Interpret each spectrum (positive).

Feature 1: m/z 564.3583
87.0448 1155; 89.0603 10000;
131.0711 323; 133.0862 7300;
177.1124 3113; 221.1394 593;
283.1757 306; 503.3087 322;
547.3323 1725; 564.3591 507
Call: Putatively dodecaethylene glycol (C24H50O13, [M+NH4]+): OCCOCCOCCOCCOCCOCCOCCOCCOCCOCCOCCOCCO. Retention 2.3 min.
Annotated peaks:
- 87.0448 C4H7O2+
- 89.0603 C4H9O2+ (piece *CCOCCO)
- 131.0711 C6H11O3+
- 133.0862 C6H13O3+ (piece *CCOCCOCCO)
- 177.1124 C8H17O4+ (piece *CCOCCOCCOCCO)
- 221.1394 C10H21O5+ (piece *CCOCCOCCOCCOCCO)
- 564.3591 precursor

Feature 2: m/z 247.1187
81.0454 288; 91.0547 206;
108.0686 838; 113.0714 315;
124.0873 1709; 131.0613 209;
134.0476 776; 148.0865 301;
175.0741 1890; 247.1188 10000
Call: Composition C12H15N4O2+; not identified further. (p = 0.92). Retention 2.1 min.
Annotated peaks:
- 81.0454 C4H5N2+
- 91.0547 C7H7+
- 108.0686 C6H8N2+•
- 113.0714 C5H9N2O+
- 124.0873 C6H10N3+
- 131.0613 C8H7N2+
- 134.0476 C7H6N2O+•
- 175.0741 C9H9N3O+•
- 247.1188 precursor

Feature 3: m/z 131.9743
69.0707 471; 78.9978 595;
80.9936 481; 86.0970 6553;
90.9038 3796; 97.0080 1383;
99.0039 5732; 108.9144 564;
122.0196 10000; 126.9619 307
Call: No annotation. Retention 1.2 min.

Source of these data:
Mass spectrometer: Q Exactive Plus
Run type: blank
Method: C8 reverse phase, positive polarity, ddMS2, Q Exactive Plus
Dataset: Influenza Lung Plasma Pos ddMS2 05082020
